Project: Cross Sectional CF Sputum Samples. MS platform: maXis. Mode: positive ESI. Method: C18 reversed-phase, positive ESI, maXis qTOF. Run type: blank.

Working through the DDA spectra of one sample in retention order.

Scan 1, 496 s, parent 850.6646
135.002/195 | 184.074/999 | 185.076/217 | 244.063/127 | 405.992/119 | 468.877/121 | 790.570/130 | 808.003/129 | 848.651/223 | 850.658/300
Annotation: [M+H]+ of PC O-42:5, C50H92NO7P (rule-based lipid annotation). Sum composition; the individual chains are not resolved.

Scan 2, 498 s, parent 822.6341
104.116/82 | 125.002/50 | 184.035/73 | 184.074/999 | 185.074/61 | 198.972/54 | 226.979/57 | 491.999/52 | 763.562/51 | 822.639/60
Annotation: Lipid PC O-40:5 (C48H88NO7P, [M+H]+); chains and positions are not fixed. (p = 0.91).
Fragment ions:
- 822.639 = C48H89NO7P+ (precursor)
- 763.562 = C45H80O7P+ loss of C3H9N

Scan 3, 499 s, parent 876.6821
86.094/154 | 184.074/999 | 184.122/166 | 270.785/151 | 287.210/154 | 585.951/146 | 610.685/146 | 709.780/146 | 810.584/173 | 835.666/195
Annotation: Level 3: PC O-44:6 | C52H94NO7P | [M+H]+.

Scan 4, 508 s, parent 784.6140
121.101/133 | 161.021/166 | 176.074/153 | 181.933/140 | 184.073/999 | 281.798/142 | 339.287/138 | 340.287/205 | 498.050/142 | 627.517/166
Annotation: No annotation.

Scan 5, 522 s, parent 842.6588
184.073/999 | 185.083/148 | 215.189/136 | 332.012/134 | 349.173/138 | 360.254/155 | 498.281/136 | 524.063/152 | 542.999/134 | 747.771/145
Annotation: Lipid: PC 40:2 (C48H92NO8P, [M+H]+). Sum composition; the individual chains are not resolved.
Fragment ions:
- 360.254 = C22H34NO3+

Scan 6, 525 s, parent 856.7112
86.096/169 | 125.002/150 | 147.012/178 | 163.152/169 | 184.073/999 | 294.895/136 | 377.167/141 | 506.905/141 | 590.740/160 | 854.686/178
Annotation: Level 3: PC O-42:2 | C50H98NO7P | [M+H]+.
Fragment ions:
- 86.096 = C5H12N+

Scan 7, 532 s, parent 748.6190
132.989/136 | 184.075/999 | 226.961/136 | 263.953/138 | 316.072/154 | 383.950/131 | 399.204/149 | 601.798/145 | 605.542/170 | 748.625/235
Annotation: [M+H]+ of PC O-34:0, C42H86NO7P (rule-based lipid annotation).

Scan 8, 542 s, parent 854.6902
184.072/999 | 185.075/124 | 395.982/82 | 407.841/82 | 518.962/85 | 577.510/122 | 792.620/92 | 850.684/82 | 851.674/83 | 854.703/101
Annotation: Unknown.

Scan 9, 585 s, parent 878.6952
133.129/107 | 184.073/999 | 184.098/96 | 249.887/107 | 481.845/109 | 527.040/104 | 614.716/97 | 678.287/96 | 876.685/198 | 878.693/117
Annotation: ether phosphatidylcholine; PC O-44:5; C52H96NO7P; [M+H]+.

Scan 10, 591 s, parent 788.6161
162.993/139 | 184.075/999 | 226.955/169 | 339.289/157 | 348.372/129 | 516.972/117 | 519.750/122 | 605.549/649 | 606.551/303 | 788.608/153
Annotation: Level 3: PC 36:1 | C44H86NO8P | [M+H]+.
Fragment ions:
- 788.608 = C44H87NO8P+ (precursor)
- 605.549 = C39H73O4+ loss of C5H14NO4P
- 339.289 = C21H39O3+

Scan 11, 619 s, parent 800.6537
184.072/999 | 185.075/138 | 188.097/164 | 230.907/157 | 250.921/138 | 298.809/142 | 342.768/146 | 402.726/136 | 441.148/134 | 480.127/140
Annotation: Level 3: PC O-38:2 | C46H90NO7P | [M+H]+.

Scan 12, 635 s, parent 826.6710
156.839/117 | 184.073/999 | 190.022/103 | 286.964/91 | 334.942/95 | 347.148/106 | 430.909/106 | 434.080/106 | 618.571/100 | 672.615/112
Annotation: ether phosphatidylcholine; PC O-40:3; C48H92NO7P; [M+H]+.
